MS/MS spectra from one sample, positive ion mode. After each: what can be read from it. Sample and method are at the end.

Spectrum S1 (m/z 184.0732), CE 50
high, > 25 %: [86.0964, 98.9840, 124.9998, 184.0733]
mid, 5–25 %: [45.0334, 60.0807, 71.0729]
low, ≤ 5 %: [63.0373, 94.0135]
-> Composition C5H15NO4P+; not identified further. (p = 1.00). It comes off at 698 s.
Fragment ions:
184.0733 C5H15NO4P+ (precursor)
124.9998 C2H6O4P+
98.9840 H4O4P+
86.0964 C5H12N+
60.0807 C3H10N+
45.0334 C2H5O+

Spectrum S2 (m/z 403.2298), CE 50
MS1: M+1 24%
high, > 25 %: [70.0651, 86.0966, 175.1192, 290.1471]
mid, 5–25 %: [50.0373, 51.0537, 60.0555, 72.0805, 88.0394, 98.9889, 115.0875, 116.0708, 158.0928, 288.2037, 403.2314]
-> Likely formula C16H30N6O6 ([M+H]+, ion C16H31N6O6+). (p = 0.98). It comes off at 699 s.
Structure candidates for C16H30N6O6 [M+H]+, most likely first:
isoleucylaspartylarginine, CCC(C)C(N)C(=O)NC(CC(=O)O)C(=O)NC(CCCN=C(N)N)C(=O)O (6%)
leucylaspartylarginine, CC(C)CC(N)C(=O)NC(CC(=O)O)C(=O)NC(CCCN=C(N)N)C(=O)O (5%)
none of these (89%)
Fragment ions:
403.2314 C16H31N6O6+ (precursor)
288.2037 C12H26N5O3+
175.1192 C6H15N4O2+
158.0928 C6H12N3O2+
116.0708 C5H10NO2+
115.0875 C5H11N2O+
88.0394 C3H6NO2+
86.0966 C5H12N+
72.0805 C4H10N+
70.0651 C4H8N+

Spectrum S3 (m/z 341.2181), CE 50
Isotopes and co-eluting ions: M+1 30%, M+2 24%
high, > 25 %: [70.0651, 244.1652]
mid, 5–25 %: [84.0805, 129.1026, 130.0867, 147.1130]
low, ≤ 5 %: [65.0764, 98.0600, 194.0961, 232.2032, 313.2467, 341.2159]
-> prolylprolyllysine, C16H28N4O4, [M+H]+, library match (level 2). SMILES C(=O)(C1CCCN1)N1CCCC1C(=O)NC(CCCCN)C(=O)O. (Organic Polymers > Polypeptides). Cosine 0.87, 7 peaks. It comes off at 699 s.
Fragment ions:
341.2159 C16H29N4O4+ (precursor)
244.1652 C11H22N3O3+
147.1130 C6H15N2O2+
130.0867 C6H12NO2+
129.1026 C6H13N2O+
98.0600 C5H8NO+
84.0805 C5H10N+
70.0651 C4H8N+ pyrrolinium (proline/pyrrolidine immonium)

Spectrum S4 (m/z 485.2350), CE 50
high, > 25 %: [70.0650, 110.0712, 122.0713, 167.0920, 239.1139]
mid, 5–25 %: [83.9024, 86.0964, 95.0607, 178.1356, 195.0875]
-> Composition C20H33N6O8+; not identified further. Class: Polypeptides. (p = 0.99). It comes off at 699 s.
Fragment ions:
239.1139 C10H15N4O3+
195.0875 C8H11N4O2+
178.1356 C12H18O+•
122.0713 C6H8N3+
110.0712 C5H8N3+
95.0607 C5H7N2+
86.0964 C5H12N+
70.0650 C4H8N+

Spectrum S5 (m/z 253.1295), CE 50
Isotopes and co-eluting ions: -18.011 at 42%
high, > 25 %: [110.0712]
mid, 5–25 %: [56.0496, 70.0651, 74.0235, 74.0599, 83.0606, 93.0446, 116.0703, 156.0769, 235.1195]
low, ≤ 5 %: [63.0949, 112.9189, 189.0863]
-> Likely formula C11H16N4O3 ([M+H]+, ion C11H17N4O3+). Class: Carboxylic acids and derivatives. (p = 0.97). It comes off at 699 s.
Structure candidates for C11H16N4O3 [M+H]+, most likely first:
Histidylproline, NC(Cc1c[nH]cn1)C(=O)N1CCCC1C(=O)O (21%)
none of these (79%)
Fragment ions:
235.1195 C11H15N4O2+
156.0769 C6H10N3O2+
116.0703 C5H10NO2+
110.0712 C5H8N3+
93.0446 C5H5N2+
83.0606 C4H7N2+
74.0599 C3H8NO+
74.0235 C2H4NO2+
70.0651 C4H8N+
56.0496 C3H6N+

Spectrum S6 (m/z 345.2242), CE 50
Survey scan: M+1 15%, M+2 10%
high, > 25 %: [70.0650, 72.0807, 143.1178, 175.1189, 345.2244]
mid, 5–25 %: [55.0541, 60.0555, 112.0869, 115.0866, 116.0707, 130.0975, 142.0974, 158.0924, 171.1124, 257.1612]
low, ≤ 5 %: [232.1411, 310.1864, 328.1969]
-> Likely formula C14H28N6O4 ([M+H]+, ion C14H29N6O4+). Class: Polypeptides. (p = 1.00). It comes off at 699 s.
Structure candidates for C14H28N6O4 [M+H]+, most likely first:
alanylvalylarginine, CC(N)C(=O)NC(C(=O)NC(CCCN=C(N)N)C(=O)O)C(C)C (38%)
none of these (62%)
Fragment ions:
345.2244 C14H29N6O4+ (precursor)
310.1864 C14H24N5O3+
257.1612 C11H21N4O3+
175.1189 C6H15N4O2+
171.1124 C8H15N2O2+
158.0924 C6H12N3O2+
143.1178 C7H15N2O+
142.0974 C6H12N3O+
130.0975 C5H12N3O+
116.0707 C5H10NO2+
115.0866 C5H11N2O+
112.0869 C5H10N3+
72.0807 C4H10N+
70.0650 C4H8N+
55.0541 C4H7+

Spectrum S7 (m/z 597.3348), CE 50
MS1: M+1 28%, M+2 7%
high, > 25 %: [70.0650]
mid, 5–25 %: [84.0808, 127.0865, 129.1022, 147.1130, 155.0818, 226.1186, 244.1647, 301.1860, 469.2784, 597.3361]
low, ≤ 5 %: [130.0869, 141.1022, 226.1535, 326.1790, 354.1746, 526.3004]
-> Likely formula C26H44N8O8 ([M+H]+, ion C26H45N8O8+). Class: Polypeptides. (p = 0.99). It comes off at 699 s.
Structure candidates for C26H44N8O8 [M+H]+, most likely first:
CC(N)C(=O)NCC(=O)N1CCCC1C(=O)NC(C)C(=O)NCC(=O)N1CCCC1C(=O)NC(CCCCN)C(=O)O (in silico) (19%)
none of these (81%)
Fragment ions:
597.3361 C26H45N8O8+ (precursor)
301.1860 C13H25N4O4+
244.1647 C11H22N3O3+
226.1186 C10H16N3O3+
155.0818 C7H11N2O2+
147.1130 C6H15N2O2+
130.0869 C6H12NO2+
129.1022 C6H13N2O+
127.0865 C6H11N2O+
84.0808 C5H10N+
70.0650 C4H8N+

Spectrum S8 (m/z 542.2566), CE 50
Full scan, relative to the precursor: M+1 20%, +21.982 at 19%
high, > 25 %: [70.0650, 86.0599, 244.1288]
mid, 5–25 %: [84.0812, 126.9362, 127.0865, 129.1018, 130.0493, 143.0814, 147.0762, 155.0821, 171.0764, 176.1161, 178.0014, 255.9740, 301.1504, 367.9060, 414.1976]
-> Likely formula C22H35N7O9 ([M+H]+, ion C22H36N7O9+). (p = 0.96). It comes off at 699 s.
Fragment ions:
414.1976 C17H28N5O7+
301.1504 C12H21N4O5+
244.1288 C10H18N3O4+
171.0764 C7H11N2O3+
155.0821 C7H11N2O2+
147.0762 C5H11N2O3+
143.0814 C6H11N2O2+
130.0493 C5H8NO3+
129.1018 C6H13N2O+
127.0865 C6H11N2O+
86.0599 C4H8NO+
84.0812 C5H10N+
70.0650 C4H8N+

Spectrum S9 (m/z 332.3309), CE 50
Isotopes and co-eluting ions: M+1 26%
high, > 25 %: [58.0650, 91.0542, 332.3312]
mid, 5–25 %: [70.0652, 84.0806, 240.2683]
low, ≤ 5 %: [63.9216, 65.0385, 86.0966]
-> Composition C23H42N+; not identified further. Class: Benzene and substituted derivatives. (p = 1.00). It comes off at 699 s.
Fragment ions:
332.3312 C23H42N+ (precursor)
240.2683 C16H34N+
91.0542 C7H7+
84.0806 C5H10N+
70.0652 C4H8N+
58.0650 C3H8N+

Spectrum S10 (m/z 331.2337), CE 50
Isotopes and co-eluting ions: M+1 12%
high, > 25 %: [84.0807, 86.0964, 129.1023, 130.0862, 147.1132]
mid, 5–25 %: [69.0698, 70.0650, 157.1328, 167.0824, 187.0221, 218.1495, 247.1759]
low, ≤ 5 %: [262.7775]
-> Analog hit: isoleucylisoleucyllysine | CCC(C)C(N)C(=O)NC(C(=O)NC(CCCCN)C(=O)O)C(C)CC | [M+H]+ | delta -42.0470 | -C3H6. Likely C15H30N4O4, observed as [M+H]+. The formula is firmer than the structure. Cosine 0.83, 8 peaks. It comes off at 700 s.
Fragment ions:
218.1495 C9H20N3O3+
157.1328 C8H17N2O+
147.1132 C6H15N2O2+
130.0862 C6H12NO2+
129.1023 C6H13N2O+
86.0964 C5H12N+
84.0807 C5H10N+
70.0650 C4H8N+

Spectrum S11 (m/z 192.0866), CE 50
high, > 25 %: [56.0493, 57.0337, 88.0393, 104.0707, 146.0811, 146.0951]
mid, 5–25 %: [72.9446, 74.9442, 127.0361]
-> Likely formula C7H13NO5 ([M+H]+, ion C7H14NO5+). Class: Carboxylic acids and derivatives. (p = 0.94). It comes off at 700 s.
Structure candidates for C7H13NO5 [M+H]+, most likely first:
CC1(C(=O)O)NC(CO)(CO)CO1 (34%)
none of these (66%)
Fragment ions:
146.0811 C6H12NO3+
104.0707 C4H10NO2+
88.0393 C3H6NO2+
57.0337 C3H5O+
56.0493 C3H6N+

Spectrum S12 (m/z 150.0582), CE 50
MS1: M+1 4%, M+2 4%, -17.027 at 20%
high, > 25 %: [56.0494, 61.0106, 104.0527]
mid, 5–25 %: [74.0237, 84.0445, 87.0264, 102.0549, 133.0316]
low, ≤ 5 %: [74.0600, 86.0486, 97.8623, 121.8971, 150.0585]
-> Methionine, C5H11NO2S, [M+H]+, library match (level 2). SMILES CSCCC(N)C(=O)O Isomers are not excluded. Belongs to Carboxylic acids and derivatives. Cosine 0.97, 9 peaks. It comes off at 700 s.
Fragment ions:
150.0585 C5H12NO2S+ (precursor)
133.0316 C5H9O2S+
104.0527 C4H10NS+
102.0549 C4H8NO2+
87.0264 C4H7S+
84.0445 C4H6NO+
74.0600 C3H8NO+
74.0237 C2H4NO2+
61.0106 C2H5S+
56.0494 C3H6N+

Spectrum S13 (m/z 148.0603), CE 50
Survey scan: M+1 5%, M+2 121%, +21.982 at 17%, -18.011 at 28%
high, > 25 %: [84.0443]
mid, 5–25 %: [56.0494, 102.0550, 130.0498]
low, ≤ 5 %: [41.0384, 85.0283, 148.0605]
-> [M+H]+, C5H9NO4, NC(CCC(=O)O)C(=O)O, glutamic acid [level 2] Stereochemistry is not determined. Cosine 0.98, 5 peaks. It comes off at 700 s.
Fragment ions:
148.0605 C5H10NO4+ (precursor)
130.0498 C5H8NO3+
102.0550 C4H8NO2+
85.0283 C4H5O2+
84.0443 C4H6NO+
56.0494 C3H6N+

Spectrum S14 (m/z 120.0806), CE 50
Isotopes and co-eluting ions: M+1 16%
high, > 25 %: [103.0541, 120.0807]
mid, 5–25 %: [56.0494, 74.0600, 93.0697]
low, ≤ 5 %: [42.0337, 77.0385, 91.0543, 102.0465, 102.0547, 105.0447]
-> Composition C8H10N+; not identified further. Possibly formed in the source. (p = 1.00). It comes off at 700 s.
Fragment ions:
120.0807 C8H10N+ (precursor)
103.0541 C8H7+
93.0697 C7H9+
91.0543 C7H7+
77.0385 C6H5+
56.0494 C3H6N+

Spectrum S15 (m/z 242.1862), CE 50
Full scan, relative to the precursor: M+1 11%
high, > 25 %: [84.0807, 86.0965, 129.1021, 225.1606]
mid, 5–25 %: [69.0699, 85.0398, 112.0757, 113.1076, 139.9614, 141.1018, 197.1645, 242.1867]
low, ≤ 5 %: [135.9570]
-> Likely formula C12H23N3O2 ([M+H]+, ion C12H24N3O2+). (p = 0.77). It comes off at 700 s.
Structure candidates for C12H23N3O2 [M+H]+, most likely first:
3-(4-aminobutyl)-6-(2-methylpropyl)piperazine-2,5-dione, CC(C)CC1NC(=O)C(CCCCN)NC1=O (24%)
3-(4-aminobutyl)-6-[(2S)-butan-2-yl]piperazine-2,5-dione, CCC(C)C1NC(=O)C(CCCCN)NC1=O (in silico) (4%)
none of these (72%)
Fragment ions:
242.1867 C12H24N3O2+ (precursor)
197.1645 C11H21N2O+
141.1018 C7H13N2O+
129.1021 C6H13N2O+
113.1076 C6H13N2+
112.0757 C6H10NO+
86.0965 C5H12N+
85.0398 C3H5N2O+
84.0807 C5H10N+
69.0699 C5H9+

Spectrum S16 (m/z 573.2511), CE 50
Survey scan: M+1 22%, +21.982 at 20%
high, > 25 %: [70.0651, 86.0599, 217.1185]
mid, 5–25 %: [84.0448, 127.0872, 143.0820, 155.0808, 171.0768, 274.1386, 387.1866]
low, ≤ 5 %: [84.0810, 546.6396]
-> Likely formula C23H36N6O11 ([M+H]+, ion C23H37N6O11+). (p = 0.98). It comes off at 700 s.
Fragment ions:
171.0768 C7H11N2O3+
155.0808 C7H11N2O2+
143.0820 C6H11N2O2+
127.0872 C6H11N2O+
86.0599 C4H8NO+
84.0810 C5H10N+
84.0448 C4H6NO+
70.0651 C4H8N+

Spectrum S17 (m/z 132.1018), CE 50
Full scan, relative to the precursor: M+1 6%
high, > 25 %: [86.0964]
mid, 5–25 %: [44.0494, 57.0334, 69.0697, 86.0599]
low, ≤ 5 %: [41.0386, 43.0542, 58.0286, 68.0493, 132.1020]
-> Level 3: C6H13NO2 | [M+H]+ | Leucine or isomer | CC(C)CC(N)C(=O)O Alternative with the same formula: Norleucine (CCCCC(N)C(=O)O). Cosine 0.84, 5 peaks. It comes off at 701 s.
Fragment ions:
132.1020 C6H14NO2+ (precursor)
86.0964 C5H12N+
69.0697 C5H9+
44.0494 C2H6N+
43.0542 C3H7+
41.0386 C3H5+

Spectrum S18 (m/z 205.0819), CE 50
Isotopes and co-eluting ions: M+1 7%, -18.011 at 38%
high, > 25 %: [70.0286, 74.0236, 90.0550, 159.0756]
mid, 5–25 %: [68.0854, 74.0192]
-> Composition C7H13N2O5+; not identified further. (p = 0.98). It comes off at 701 s.
Structure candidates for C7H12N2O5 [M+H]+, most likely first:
aspartylalanine, CC(NC(=O)C(N)CC(=O)O)C(=O)O (14%)
3-amino-4-[(2-methoxy-2-oxoethyl)amino]-4-oxobutanoic acid, COC(=O)CNC(=O)C(N)CC(=O)O (5%)
none of these (81%)
Fragment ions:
159.0756 C6H11N2O3+
90.0550 C3H8NO2+
74.0236 C2H4NO2+
70.0286 C3H4NO+

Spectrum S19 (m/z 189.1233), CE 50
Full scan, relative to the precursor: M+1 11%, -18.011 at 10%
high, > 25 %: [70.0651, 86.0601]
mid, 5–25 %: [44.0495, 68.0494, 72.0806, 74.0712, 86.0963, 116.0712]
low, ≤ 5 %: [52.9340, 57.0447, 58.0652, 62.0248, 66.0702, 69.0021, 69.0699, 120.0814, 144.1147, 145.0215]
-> Composition C8H17N2O3+; not identified further. Class: Carboxylic acids and derivatives. Possibly formed in the source. (p = 1.00). It comes off at 701 s.
Fragment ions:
116.0712 C5H10NO2+
86.0963 C5H12N+
86.0601 C4H8NO+
72.0806 C4H10N+
70.0651 C4H8N+
68.0494 C4H6N+
44.0495 C2H6N+

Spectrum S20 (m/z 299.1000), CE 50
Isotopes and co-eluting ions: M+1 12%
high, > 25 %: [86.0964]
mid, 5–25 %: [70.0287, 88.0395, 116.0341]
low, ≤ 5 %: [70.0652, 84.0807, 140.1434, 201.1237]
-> Likely formula C9H19N2O7P ([M+H]+, ion C9H20N2O7P+). (p = 0.98). It comes off at 701 s.
Structure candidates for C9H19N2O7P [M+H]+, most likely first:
CCC(C)C(N)C(=O)NC(COP(=O)(O)O)C(=O)O (in silico) (19%)
CC(C)CC(N)C(=O)NC(COP(=O)(O)O)C(=O)O (in silico) (4%)
none of these (77%)
Fragment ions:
201.1237 C9H17N2O3+
116.0341 C4H6NO3+
88.0395 C3H6NO2+
86.0964 C5H12N+
70.0287 C3H4NO+

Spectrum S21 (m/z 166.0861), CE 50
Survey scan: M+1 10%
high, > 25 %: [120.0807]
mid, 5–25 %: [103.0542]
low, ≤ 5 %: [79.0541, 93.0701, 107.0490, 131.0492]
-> Putatively Phenylalanine (C9H11NO2, [M+H]+): NC(Cc1ccccc1)C(=O)O. It comes off at 702 s.
Fragment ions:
131.0492 C9H7O+
120.0807 C8H10N+
107.0490 C7H7O+
103.0542 C8H7+
93.0701 C7H9+
79.0541 C6H7+

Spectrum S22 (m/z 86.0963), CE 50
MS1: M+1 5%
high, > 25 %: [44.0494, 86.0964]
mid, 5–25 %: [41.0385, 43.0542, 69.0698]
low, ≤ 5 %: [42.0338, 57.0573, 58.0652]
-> Composition C5H12N+; not identified further. Possibly formed in the source. (p = 1.00). It comes off at 702 s.
Fragment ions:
86.0964 C5H12N+ (precursor)
69.0698 C5H9+
44.0494 C2H6N+
43.0542 C3H7+
42.0338 C2H4N+
41.0385 C3H5+

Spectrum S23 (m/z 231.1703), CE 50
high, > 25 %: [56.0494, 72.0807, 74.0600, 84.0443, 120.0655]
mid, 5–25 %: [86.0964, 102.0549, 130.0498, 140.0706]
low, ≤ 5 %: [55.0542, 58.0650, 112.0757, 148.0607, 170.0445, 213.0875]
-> Likely formula C11H22N2O3 ([M+H]+, ion C11H23N2O3+). Class: Carboxylic acids and derivatives. (p = 0.94). It comes off at 702 s.
Fragment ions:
130.0498 C5H8NO3+
120.0655 C4H10NO3+
102.0549 C4H8NO2+
86.0964 C5H12N+
84.0443 C4H6NO+
74.0600 C3H8NO+
72.0807 C4H10N+
56.0494 C3H6N+

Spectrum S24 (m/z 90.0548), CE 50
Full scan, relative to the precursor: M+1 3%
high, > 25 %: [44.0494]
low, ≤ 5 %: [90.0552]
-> Likely formula C3H7NO2 ([M+H]+, ion C3H8NO2+). Class: Carboxylic acids and derivatives. (p = 0.99). It comes off at 702 s.
Structure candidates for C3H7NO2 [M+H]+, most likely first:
Alanine, CC(N)C(=O)O (26%)
Sarcosine, CNCC(=O)O (13%)
none of these (61%)
Fragment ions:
90.0552 C3H8NO2+ (precursor)
44.0494 C2H6N+

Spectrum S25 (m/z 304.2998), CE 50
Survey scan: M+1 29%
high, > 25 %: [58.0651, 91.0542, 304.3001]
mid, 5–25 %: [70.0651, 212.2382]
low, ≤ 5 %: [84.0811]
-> Composition C21H38N+; not identified further. Class: Benzene and substituted derivatives. (p = 1.00). It comes off at 702 s.
Fragment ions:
304.3001 C21H38N+ (precursor)
91.0542 C7H7+
84.0811 C5H10N+
70.0651 C4H8N+
58.0651 C3H8N+

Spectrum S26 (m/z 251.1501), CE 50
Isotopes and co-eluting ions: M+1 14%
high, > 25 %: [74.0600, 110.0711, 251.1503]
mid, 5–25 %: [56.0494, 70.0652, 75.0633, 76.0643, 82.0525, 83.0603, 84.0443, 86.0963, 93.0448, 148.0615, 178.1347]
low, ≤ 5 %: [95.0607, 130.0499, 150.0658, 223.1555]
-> Composition C12H19N4O2+; not identified further. Class: Carboxylic acids and derivatives. (p = 1.00). It comes off at 703 s.
Structure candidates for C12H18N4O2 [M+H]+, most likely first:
Cyclo(histidyl-leucyl), CC(C)CC1NC(=O)C(Cc2cnc[nH]2)NC1=O (26%)
none of these (74%)
Fragment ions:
251.1503 C12H19N4O2+ (precursor)
223.1555 C11H19N4O+
178.1347 C10H16N3+
150.0658 C7H8N3O+
110.0711 C5H8N3+
95.0607 C5H7N2+
93.0448 C5H5N2+
86.0963 C5H12N+
84.0443 C4H6NO+
83.0603 C4H7N2+
74.0600 C3H8NO+
70.0652 C4H8N+
56.0494 C3H6N+

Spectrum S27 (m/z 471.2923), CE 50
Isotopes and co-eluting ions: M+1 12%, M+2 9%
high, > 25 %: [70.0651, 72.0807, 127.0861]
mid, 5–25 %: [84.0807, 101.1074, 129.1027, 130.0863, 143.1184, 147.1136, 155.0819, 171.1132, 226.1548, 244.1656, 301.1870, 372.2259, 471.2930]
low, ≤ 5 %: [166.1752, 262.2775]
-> Likely formula C21H38N6O6 ([M+H]+, ion C21H39N6O6+). Class: Polypeptides. (p = 0.99). It comes off at 703 s.
Structure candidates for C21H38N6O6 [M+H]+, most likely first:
CC(NC(=O)C(N)C(C)C)C(=O)NCC(=O)N1CCCC1C(=O)NC(CCCCN)C(=O)O (in silico) (20%)
none of these (80%)
Fragment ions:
471.2930 C21H39N6O6+ (precursor)
301.1870 C13H25N4O4+
244.1656 C11H22N3O3+
226.1548 C11H20N3O2+
171.1132 C8H15N2O2+
155.0819 C7H11N2O2+
147.1136 C6H15N2O2+
143.1184 C7H15N2O+
130.0863 C6H12NO2+
129.1027 C6H13N2O+
127.0861 C6H11N2O+
101.1074 C5H13N2+
84.0807 C5H10N+
72.0807 C4H10N+
70.0651 C4H8N+

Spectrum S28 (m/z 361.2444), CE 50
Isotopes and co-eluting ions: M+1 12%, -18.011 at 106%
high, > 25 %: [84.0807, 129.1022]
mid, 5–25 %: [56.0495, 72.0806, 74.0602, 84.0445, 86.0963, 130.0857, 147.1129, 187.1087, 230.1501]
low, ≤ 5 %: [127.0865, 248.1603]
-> Likely formula C16H32N4O5 ([M+H]+, ion C16H33N4O5+). Class: Polypeptides. (p = 0.99). It comes off at 703 s.
Structure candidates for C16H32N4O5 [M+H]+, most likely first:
Thr-Lys-Leu, CC(C)CC(NC(=O)C(CCCCN)NC(=O)C(N)C(C)O)C(=O)O (27%)
Thr-Lys-Ile, CCC(C)C(NC(=O)C(CCCCN)NC(=O)C(N)C(C)O)C(=O)O (5%)
none of these (68%)
Fragment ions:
230.1501 C10H20N3O3+
147.1129 C6H15N2O2+
130.0857 C6H12NO2+
129.1022 C6H13N2O+
127.0865 C6H11N2O+
86.0963 C5H12N+
84.0807 C5H10N+
84.0445 C4H6NO+
74.0602 C3H8NO+
72.0806 C4H10N+
56.0495 C3H6N+

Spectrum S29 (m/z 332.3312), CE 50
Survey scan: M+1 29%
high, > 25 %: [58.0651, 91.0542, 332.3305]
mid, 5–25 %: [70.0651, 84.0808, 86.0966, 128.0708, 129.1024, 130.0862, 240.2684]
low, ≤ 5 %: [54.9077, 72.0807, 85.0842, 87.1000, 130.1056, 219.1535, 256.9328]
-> Benzyl-dimethyl-tetradecylammonium, CCCCCCCCCCCCCC[N+](C)(C)Cc1ccccc1 or a close isomer (C23H42N, [M]+). Class: Benzene and substituted derivatives. (p = 0.95). It comes off at 704 s.
Structure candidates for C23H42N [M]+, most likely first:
Benzyl-dimethyl-tetradecylammonium, CCCCCCCCCCCCCC[N+](C)(C)Cc1ccccc1 (95%)
none of these (5%)
Fragment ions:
332.3305 C23H42N+ (precursor)
240.2684 C16H34N+
91.0542 C7H7+
86.0966 C5H12N+
84.0808 C5H10N+
72.0807 C4H10N+
70.0651 C4H8N+
58.0651 C3H8N+

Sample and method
Source: Escherichia coli
Mass spectrometer: Thermo Orbitrap Exploris 240
Time: 2 h
Material: culture supernatant
Treatment: untreated growth control
Strain: clinical isolate
Sample: sample source: E coli bacteria medium supernatant
Dataset: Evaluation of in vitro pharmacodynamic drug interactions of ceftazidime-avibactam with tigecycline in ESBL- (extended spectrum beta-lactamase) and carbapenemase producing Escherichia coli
